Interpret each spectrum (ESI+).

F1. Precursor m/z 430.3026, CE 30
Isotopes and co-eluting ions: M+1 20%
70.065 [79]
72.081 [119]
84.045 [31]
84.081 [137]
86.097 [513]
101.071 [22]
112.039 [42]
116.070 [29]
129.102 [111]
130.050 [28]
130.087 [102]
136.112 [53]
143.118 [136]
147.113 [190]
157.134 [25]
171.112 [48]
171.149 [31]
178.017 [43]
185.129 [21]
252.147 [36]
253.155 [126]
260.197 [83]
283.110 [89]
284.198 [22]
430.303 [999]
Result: C20H40N5O5+; most likely C20H39N5O5 as [M+H]+. No structure assigned. Likely class: Polypeptides. RT 330 s.
Annotated peaks: 70.065: C4H8N+; 72.081: C4H10N+; 84.045: C4H6NO+; 84.081: C5H10N+; 86.097: C5H12N+; 101.071: C4H9N2O+; 112.039: C5H6NO2+; 116.070: C5H10NO2+; 129.102: C6H13N2O+; 130.050: C5H8NO3+; 130.087: C6H12NO2+; 136.112: C9H14N+; 143.118: C7H15N2O+; 147.113: C6H15N2O2+; 157.134: C8H17N2O+; 171.112: C8H15N2O2+; 171.149: C9H19N2O+; 185.129: C9H17N2O2+; 253.155: C13H21N2O3+; 260.197: C12H26N3O3+; 284.198: C14H26N3O3+; 430.303: precursor

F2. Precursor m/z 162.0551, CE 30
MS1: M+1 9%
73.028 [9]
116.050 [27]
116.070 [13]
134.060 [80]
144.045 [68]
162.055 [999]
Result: Ion formula C9H8NO2+; adduct and structure open. RT 339 s.
Annotated peaks: 73.028: C3H5O2+ (loss of C6H3N); 116.050: C8H6N+ (loss of CH2O2); 134.060: C8H8NO+ (loss of CO); 144.045: C9H6NO+ (loss of H2O); 162.055: precursor

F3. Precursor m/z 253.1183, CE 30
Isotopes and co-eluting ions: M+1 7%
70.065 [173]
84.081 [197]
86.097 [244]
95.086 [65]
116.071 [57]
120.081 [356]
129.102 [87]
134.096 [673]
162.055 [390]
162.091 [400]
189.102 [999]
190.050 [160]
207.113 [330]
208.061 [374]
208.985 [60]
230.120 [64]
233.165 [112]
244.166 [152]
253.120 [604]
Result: Ion formula C12H17N2O4+; adduct and structure open. RT 340 s.
Annotated peaks: 70.065: C4H8N+; 84.081: C5H10N+; 86.097: C5H12N+; 95.086: C7H11+; 116.071: C5H10NO2+; 120.081: C8H10N+; 129.102: C6H13N2O+; 134.096: C9H12N+; 162.055: C9H8NO2+ (loss of C3H9NO2); 162.091: C10H12NO+ (loss of C2H5NO3); 189.102: C11H13N2O+ (loss of CH2O2 + H2O); 190.050: C10H8NO3+ (loss of C2H9NO); 207.113: C11H15N2O2+ (loss of CH2O2); 208.061: C10H10NO4+ (loss of C2H7N); 253.120: precursor

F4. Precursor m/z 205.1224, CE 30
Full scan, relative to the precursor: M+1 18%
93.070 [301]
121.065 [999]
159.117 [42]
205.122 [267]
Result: Ion formula C13H17O2+; adduct and structure open. RT 335 s.
Annotated peaks: 93.070: C7H9+; 121.065: C8H9O+ (loss of C5H8O); 159.117: C12H15+ (loss of CH2O2); 205.122: precursor

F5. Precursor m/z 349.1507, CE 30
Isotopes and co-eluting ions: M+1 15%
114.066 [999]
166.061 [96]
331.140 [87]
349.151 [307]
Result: Formula C16H20N4O5 ([M+H]+), rings plus double bonds: 9. No structure assigned. RT 329 s.
Annotated peaks: 114.066: C4H8N3O+; 166.061: C7H8N3O2+; 331.140: C16H19N4O4+ (loss of H2O); 349.151: precursor

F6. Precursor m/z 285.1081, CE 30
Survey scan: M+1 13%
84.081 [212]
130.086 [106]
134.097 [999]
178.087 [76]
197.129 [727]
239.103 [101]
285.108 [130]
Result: Formula C12H16N2O6 ([M+H]+), rings plus double bonds: 6. No structure assigned. RT 338 s.
Annotated peaks: 84.081: C5H10N+; 130.086: C6H12NO2+; 134.097: C9H12N+; 178.087: C10H12NO2+; 197.129: C10H17N2O2+ (loss of C2O4); 239.103: C11H15N2O4+ (loss of CH2O2); 285.108: precursor

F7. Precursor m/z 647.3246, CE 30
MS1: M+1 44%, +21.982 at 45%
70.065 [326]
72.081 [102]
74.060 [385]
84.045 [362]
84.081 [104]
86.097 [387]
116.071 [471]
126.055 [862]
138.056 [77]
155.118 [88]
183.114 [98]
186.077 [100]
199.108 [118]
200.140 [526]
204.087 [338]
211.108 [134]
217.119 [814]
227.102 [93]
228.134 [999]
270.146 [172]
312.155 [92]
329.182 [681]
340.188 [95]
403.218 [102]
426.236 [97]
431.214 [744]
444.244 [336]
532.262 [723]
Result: C27H47N6O12+; most likely C27H46N6O12 as [M+H]+. No structure assigned. Likely class: Carboxylic acids and derivatives. RT 331 s.
Annotated peaks: 70.065: C4H8N+; 72.081: C4H10N+; 74.060: C3H8NO+; 84.045: C4H6NO+; 84.081: C5H10N+; 86.097: C5H12N+; 116.071: C5H10NO2+; 126.055: C6H8NO2+; 138.056: C7H8NO2+; 155.118: C8H15N2O+; 199.108: C9H15N2O3+; 200.140: C9H18N3O2+; 204.087: C8H14NO5+; 211.108: C10H15N2O3+; 217.119: C9H17N2O4+; 227.102: C10H15N2O4+; 228.134: C10H18N3O3+; 270.146: C12H20N3O4+; 312.155: C14H22N3O5+; 426.236: C19H32N5O6+; 532.262: C22H38N5O10+
Chance of each structure for C27H46N6O12 [M+H]+: CC(=O)NC1C(NC(=O)CC(N)C(=O)NC(CC(C)C)C(=O)NC(C(=O)N2CCCC2C(=O)O)C(C)O)OC(CO)C(O)C1O (in silico): 9%; CC(=O)NC1C(OC(C)C(NC(=O)C(CC(C)C)NC(=O)C(N)CC(N)=O)C(=O)N2CCCC2C(=O)O)OC(CO)C(O)C1O (in silico): 3%; not listed: 88%

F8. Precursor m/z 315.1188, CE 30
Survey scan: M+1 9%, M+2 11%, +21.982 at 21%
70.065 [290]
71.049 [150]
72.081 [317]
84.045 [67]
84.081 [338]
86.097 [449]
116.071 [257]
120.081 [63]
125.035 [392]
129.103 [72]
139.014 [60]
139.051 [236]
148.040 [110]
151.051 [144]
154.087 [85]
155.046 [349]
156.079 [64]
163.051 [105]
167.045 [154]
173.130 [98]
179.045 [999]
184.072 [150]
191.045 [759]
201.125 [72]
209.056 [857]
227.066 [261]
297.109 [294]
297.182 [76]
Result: C13H19N2O7+; most likely C13H18N2O7 as [M+H]+. No structure assigned. RT 332 s.
Annotated peaks: 70.065: C4H8N+; 71.049: C4H7O+; 72.081: C4H10N+; 84.045: C4H6NO+; 84.081: C5H10N+; 86.097: C5H12N+; 116.071: C5H10NO2+; 120.081: C8H10N+; 125.035: C5H5N2O2+; 129.103: C6H13N2O+; 139.014: C5H3N2O3+; 139.051: C6H7N2O2+; 148.040: C8H6NO2+; 151.051: C7H7N2O2+; 154.087: C8H12NO2+; 155.046: C6H7N2O3+; 163.051: C8H7N2O2+; 167.045: C7H7N2O3+; 179.045: C8H7N2O3+; 184.072: C9H12O4+•; 209.056: C9H9N2O4+; 227.066: C9H11N2O5+ (loss of C4H8O2); 297.109: C13H17N2O6+ (loss of H2O)

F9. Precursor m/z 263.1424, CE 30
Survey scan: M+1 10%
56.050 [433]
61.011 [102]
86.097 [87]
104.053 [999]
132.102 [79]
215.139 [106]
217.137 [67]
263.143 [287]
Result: C11H23N2O3S+; most likely C11H22N2O3S as [M+H]+. No structure assigned. Likely class: Carboxylic acids and derivatives. RT 341 s.
Annotated peaks: 56.050: C3H6N+; 61.011: C2H5S+; 86.097: C5H12N+; 104.053: C4H10NS+; 132.102: C6H14NO2+; 215.139: C10H19N2O3+ (loss of CH4S); 217.137: C10H21N2OS+ (loss of CH2O2); 263.143: precursor
Chance of each structure for C11H22N2O3S [M+H]+: methionylisoleucine, CCC(C)C(NC(=O)C(N)CCSC)C(=O)O: 30%; Met-Leu, CSCCC(N)C(=O)NC(CC(C)C)C(=O)O: 17%; not listed: 53%

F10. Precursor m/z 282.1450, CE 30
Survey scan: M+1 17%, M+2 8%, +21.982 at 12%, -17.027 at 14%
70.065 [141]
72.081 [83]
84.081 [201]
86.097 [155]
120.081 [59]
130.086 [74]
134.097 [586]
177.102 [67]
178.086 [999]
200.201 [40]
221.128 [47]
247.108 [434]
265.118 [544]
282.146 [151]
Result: Ion formula C13H20N3O4+; adduct and structure open. RT 331 s.
Annotated peaks: 70.065: C4H8N+; 72.081: C4H10N+; 84.081: C5H10N+; 86.097: C5H12N+; 120.081: C8H10N+; 130.086: C6H12NO2+; 134.097: C9H12N+; 177.102: C10H13N2O+; 178.086: C10H12NO2+; 221.128: C12H17N2O2+ (loss of CH3NO2); 247.108: C13H15N2O3+ (loss of H2O + NH3); 265.118: C13H17N2O4+ (loss of NH3); 282.146: precursor

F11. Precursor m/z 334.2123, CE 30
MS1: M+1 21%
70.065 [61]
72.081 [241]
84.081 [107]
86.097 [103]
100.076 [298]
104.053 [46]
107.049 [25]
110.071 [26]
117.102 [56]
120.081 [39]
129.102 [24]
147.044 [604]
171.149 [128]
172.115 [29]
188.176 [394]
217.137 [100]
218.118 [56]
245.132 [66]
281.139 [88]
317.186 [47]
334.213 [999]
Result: C18H28N3O3+; most likely C18H27N3O3 as [M+H]+. No structure assigned. Likely class: Cinnamic acids and derivatives. RT 337 s.
Annotated peaks: 70.065: C4H8N+; 72.081: C4H10N+; 84.081: C5H10N+; 86.097: C5H12N+; 100.076: C5H10NO+; 107.049: C7H7O+; 110.071: C5H8N3+; 117.102: C5H13N2O+; 120.081: C8H10N+; 129.102: C6H13N2O+; 147.044: C9H7O2+; 171.149: C9H19N2O+; 188.176: C9H22N3O+; 218.118: C13H16NO2+; 317.186: C18H25N2O3+ (loss of NH3); 334.213: precursor
Chance of each structure for C18H27N3O3 [M+H]+: CC(=O)NCCCNCCCCNC(=O)C=Cc1ccc(O)cc1 (in silico): 19%; not listed: 81%

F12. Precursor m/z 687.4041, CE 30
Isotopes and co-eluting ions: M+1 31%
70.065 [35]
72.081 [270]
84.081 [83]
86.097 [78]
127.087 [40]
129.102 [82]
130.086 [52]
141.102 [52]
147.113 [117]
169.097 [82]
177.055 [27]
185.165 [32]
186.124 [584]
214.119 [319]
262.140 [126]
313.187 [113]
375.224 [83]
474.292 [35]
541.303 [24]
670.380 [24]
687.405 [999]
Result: C30H55N8O10+; most likely C30H54N8O10 as [M+H]+. No structure assigned. Likely class: Peptidomimetics. RT 331 s.
Annotated peaks: 70.065: C4H8N+; 72.081: C4H10N+; 84.081: C5H10N+; 86.097: C5H12N+; 127.087: C6H11N2O+; 129.102: C6H13N2O+; 130.086: C6H12NO2+; 141.102: C7H13N2O+; 147.113: C6H15N2O2+; 169.097: C8H13N2O2+; 177.055: C10H9O3+; 185.165: C10H21N2O+; 186.124: C8H16N3O2+; 214.119: C9H16N3O3+; 262.140: C10H20N3O5+; 313.187: C14H25N4O4+; 375.224: C16H31N4O6+; 474.292: C21H40N5O7+; 687.405: precursor

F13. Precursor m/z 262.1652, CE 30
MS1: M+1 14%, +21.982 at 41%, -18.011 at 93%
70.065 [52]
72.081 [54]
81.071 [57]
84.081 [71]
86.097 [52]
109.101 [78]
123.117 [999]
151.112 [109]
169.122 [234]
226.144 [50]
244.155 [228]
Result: C12H24NO5+; most likely C12H23NO5 as [M+H]+. No structure assigned. Likely class: Carboxylic acids and derivatives. RT 332 s.
Annotated peaks: 70.065: C4H8N+; 72.081: C4H10N+; 81.071: C6H9+; 84.081: C5H10N+; 86.097: C5H12N+; 109.101: C8H13+; 123.117: C9H15+; 151.112: C10H15O+; 169.122: C10H17O2+ (loss of C2H7NO3); 226.144: C12H20NO3+ (loss of 2 H2O); 244.155: C12H22NO4+ (loss of H2O)

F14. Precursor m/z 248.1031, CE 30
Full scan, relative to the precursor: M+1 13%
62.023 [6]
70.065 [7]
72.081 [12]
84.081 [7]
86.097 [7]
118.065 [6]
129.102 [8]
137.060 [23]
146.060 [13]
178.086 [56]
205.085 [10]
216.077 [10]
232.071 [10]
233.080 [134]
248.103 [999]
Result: C12H14N3O3+; most likely C12H13N3O3 as [M+H]+. No structure assigned. RT 328 s.
Annotated peaks: 62.023: CH4NO2+; 70.065: C4H8N+; 72.081: C4H10N+; 84.081: C5H10N+; 118.065: C8H8N+; 137.060: C8H9O2+; 146.060: C9H8NO+; 178.086: C10H12NO2+ (loss of C2H2N2O); 216.077: C11H10N3O2+ (loss of CH4O); 232.071: C11H10N3O3+ (loss of CH4); 233.080: C11H11N3O3+•; 248.103: precursor
Chance of each structure for C12H13N3O3 [M+H]+: COc1cc(C=C2C(=O)N=C(N)N2C)ccc1O: 10%; not listed: 90%

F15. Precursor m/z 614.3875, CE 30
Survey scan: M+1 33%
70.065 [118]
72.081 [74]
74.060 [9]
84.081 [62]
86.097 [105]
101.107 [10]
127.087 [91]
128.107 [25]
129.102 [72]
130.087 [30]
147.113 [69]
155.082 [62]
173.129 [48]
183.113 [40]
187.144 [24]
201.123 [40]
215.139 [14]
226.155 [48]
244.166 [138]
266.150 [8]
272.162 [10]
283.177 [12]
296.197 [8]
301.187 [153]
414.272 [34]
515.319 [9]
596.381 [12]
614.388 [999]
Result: C28H52N7O8+; most likely C28H51N7O8 as [M+H]+. No structure assigned. Likely class: Polypeptides. RT 328 s.
Annotated peaks: 70.065: C4H8N+; 72.081: C4H10N+; 74.060: C3H8NO+; 84.081: C5H10N+; 86.097: C5H12N+; 101.107: C5H13N2+; 127.087: C6H11N2O+; 128.107: C7H14NO+; 129.102: C6H13N2O+; 130.087: C6H12NO2+; 147.113: C6H15N2O2+; 155.082: C7H11N2O2+; 173.129: C8H17N2O2+; 183.113: C9H15N2O2+; 187.144: C9H19N2O2+; 201.123: C9H17N2O3+; 215.139: C10H19N2O3+; 226.155: C11H20N3O2+; 244.166: C11H22N3O3+; 266.150: C13H20N3O3+; 283.177: C13H23N4O3+; 296.197: C15H26N3O3+; 301.187: C13H25N4O4+; 414.272: C19H36N5O5+; 515.319: C23H43N6O7+ (loss of C5H9NO); 614.388: precursor
Chance of each structure for C28H51N7O8 [M+H]+: CC(C)CC(NC(=O)C(NC(=O)C(N)C(C)C)C(C)O)C(=O)NCC(=O)N1CCCC1C(=O)NC(CCCCN)C(=O)O (in silico): 14%; not listed: 86%

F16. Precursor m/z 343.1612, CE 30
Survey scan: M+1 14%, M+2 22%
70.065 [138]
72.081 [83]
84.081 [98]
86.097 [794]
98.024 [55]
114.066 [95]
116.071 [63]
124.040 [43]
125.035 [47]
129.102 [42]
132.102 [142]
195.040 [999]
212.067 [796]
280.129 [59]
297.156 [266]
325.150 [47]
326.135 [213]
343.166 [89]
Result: C14H23N4O6+; most likely C14H22N4O6 as [M+H]+. No structure assigned. Likely class: Carboxylic acids and derivatives. RT 335 s.
Annotated peaks: 70.065: C4H8N+; 72.081: C4H10N+; 84.081: C5H10N+; 86.097: C5H12N+; 98.024: C4H4NO2+; 114.066: C4H8N3O+; 116.071: C5H10NO2+; 124.040: C6H6NO2+; 125.035: C5H5N2O2+; 129.102: C6H13N2O+; 132.102: C6H14NO2+; 195.040: C8H7N2O4+; 212.067: C8H10N3O4+; 280.129: C13H18N3O4+ (loss of CH5NO2); 297.156: C13H21N4O4+ (loss of CH2O2); 326.135: C14H20N3O6+ (loss of NH3)

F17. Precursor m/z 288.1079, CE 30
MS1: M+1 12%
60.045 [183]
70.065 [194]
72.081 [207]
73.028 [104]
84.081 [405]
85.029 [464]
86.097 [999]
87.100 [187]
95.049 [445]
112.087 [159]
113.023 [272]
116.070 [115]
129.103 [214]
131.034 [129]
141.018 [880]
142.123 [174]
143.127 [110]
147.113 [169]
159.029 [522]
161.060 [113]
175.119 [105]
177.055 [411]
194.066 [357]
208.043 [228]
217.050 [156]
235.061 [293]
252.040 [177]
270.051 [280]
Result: Ion formula C12H18NO7+; adduct and structure open. RT 333 s.
Annotated peaks: 73.028: C3H5O2+; 85.029: C4H5O2+; 95.049: C6H7O+; 113.023: C5H5O3+; 131.034: C5H7O4+; 141.018: C6H5O4+; 159.029: C6H7O5+; 161.060: C10H9O2+; 177.055: C10H9O3+; 194.066: C6H12NO6+ (loss of C6H6O); 217.050: C12H9O4+ (loss of H9NO3); 235.061: C12H11O5+ (loss of 2 H2O + NH3)

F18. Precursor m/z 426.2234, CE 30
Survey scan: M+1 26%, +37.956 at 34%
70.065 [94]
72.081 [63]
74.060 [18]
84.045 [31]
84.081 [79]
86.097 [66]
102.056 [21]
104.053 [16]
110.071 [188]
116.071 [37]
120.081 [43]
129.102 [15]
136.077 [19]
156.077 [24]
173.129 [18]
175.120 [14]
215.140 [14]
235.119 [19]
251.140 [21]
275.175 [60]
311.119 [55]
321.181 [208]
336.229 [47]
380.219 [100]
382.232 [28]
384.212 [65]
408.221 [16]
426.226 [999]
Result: C20H32N3O7+; most likely C20H31N3O7 as [M+H]+. No structure assigned. RT 333 s.
Annotated peaks: 70.065: C4H8N+; 72.081: C4H10N+; 74.060: C3H8NO+; 84.045: C4H6NO+; 84.081: C5H10N+; 86.097: C5H12N+; 102.056: C4H8NO2+; 110.071: C5H8N3+; 116.071: C5H10NO2+; 120.081: C8H10N+; 129.102: C6H13N2O+; 136.077: C8H10NO+; 156.077: C6H10N3O2+; 173.129: C8H17N2O2+; 251.140: C13H19N2O3+; 275.175: C16H23N2O2+; 321.181: C17H25N2O4+; 336.229: C18H30N3O3+ (loss of C2H2O4); 380.219: C19H30N3O5+ (loss of CH2O2); 384.212: C18H30N3O6+ (loss of C2H2O); 426.226: precursor

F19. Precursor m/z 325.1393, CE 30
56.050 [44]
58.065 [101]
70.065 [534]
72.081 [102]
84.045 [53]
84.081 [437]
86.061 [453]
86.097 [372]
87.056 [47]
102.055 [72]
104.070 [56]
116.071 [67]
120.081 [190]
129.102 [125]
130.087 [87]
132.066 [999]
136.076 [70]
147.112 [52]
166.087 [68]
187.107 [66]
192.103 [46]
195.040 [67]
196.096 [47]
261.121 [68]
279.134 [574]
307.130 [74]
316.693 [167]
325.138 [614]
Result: C15H21N2O6+; most likely C15H20N2O6 as [M+H]+. No structure assigned. RT 336 s.
Annotated peaks: 56.050: C3H6N+; 58.065: C3H8N+; 70.065: C4H8N+; 72.081: C4H10N+; 84.045: C4H6NO+; 84.081: C5H10N+; 86.061: C4H8NO+; 86.097: C5H12N+; 87.056: C3H7N2O+; 102.055: C4H8NO2+; 104.070: C4H10NO2+; 116.071: C5H10NO2+; 120.081: C8H10N+; 129.102: C6H13N2O+; 130.087: C6H12NO2+; 132.066: C5H10NO3+; 136.076: C8H10NO+; 147.112: C6H15N2O2+; 166.087: C9H12NO2+; 187.107: C8H15N2O3+; 192.103: C11H14NO2+; 195.040: C8H7N2O4+; 279.134: C14H19N2O4+ (loss of CH2O2); 307.130: C15H19N2O5+ (loss of H2O); 325.138: precursor

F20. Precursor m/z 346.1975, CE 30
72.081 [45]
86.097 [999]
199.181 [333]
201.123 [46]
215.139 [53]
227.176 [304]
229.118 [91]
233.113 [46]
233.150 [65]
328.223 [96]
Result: C15H28N3O6+; most likely C15H27N3O6 as [M+H]+. No structure assigned. RT 336 s.
Annotated peaks: 72.081: C4H10N+; 86.097: C5H12N+; 199.181: C11H23N2O+; 201.123: C9H17N2O3+; 215.139: C10H19N2O3+; 227.176: C12H23N2O2+; 229.118: C10H17N2O4+; 233.113: C9H17N2O5+; 233.150: C10H21N2O4+
Chance of each structure for C15H27N3O6 [M+H]+: Leu-Asp-Val, CC(C)CC(N)C(=O)NC(CC(=O)O)C(=O)NC(C(=O)O)C(C)C: 16%; Ile-Asp-Val, CCC(C)C(N)C(=O)NC(CC(=O)O)C(=O)NC(C(=O)O)C(C)C: 6%; Glu-Val-Val, CC(C)C(NC(=O)C(NC(=O)C(N)CCC(=O)O)C(C)C)C(=O)O: 5%; Asp-Leu-Val, CC(C)CC(NC(=O)C(N)CC(=O)O)C(=O)NC(C(=O)O)C(C)C: 4%; not listed: 69%

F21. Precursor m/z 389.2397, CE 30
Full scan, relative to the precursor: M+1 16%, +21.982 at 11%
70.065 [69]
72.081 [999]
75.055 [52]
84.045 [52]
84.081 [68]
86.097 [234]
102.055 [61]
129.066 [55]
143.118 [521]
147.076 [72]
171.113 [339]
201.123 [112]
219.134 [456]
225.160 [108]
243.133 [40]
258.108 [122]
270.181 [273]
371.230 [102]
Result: C17H33N4O6+; most likely C17H32N4O6 as [M+H]+. No structure assigned. Likely class: Polypeptides. RT 334 s.
Annotated peaks: 70.065: C4H8N+; 72.081: C4H10N+; 75.055: C2H7N2O+; 84.045: C4H6NO+; 84.081: C5H10N+; 86.097: C5H12N+; 102.055: C4H8NO2+; 129.066: C5H9N2O2+; 143.118: C7H15N2O+; 147.076: C5H11N2O3+; 171.113: C8H15N2O2+; 201.123: C9H17N2O3+; 219.134: C9H19N2O4+; 225.160: C12H21N2O2+; 243.133: C11H19N2O4+; 258.108: C10H16N3O5+; 270.181: C13H24N3O3+; 371.230: C17H31N4O5+ (loss of H2O)
Chance of each structure for C17H32N4O6 [M+H]+: CCC(C)C(NC(=O)CN)C(=O)NC(C(=O)NC(C(=O)O)C(C)O)C(C)C (in silico): 13%; not listed: 87%

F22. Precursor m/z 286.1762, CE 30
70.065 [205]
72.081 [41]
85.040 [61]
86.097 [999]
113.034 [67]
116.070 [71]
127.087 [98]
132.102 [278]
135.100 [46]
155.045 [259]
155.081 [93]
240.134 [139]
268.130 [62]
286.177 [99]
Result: C13H24N3O4+; most likely C13H23N3O4 as [M+H]+. No structure assigned. RT 337 s.
Annotated peaks: 70.065: C4H8N+; 72.081: C4H10N+; 85.040: C3H5N2O+; 86.097: C5H12N+; 113.034: C4H5N2O2+; 116.070: C5H10NO2+; 127.087: C6H11N2O+; 132.102: C6H14NO2+; 155.045: C6H7N2O3+; 155.081: C7H11N2O2+; 240.134: C11H18N3O3+ (loss of C2H6O); 286.177: precursor

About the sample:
MS platform: Thermo Q Exactive Orbitrap
Preparation in this study: Intestinal contents lysed in acetonitrile/methanol/ammonium bicarbonate, proteins precipitated with methanol, dried and reconstituted; RPLC positive mode on Hypersil Gold C18, Q Exactive HF Orbitrap, 30 min gradient.
Run type: pooled QC
This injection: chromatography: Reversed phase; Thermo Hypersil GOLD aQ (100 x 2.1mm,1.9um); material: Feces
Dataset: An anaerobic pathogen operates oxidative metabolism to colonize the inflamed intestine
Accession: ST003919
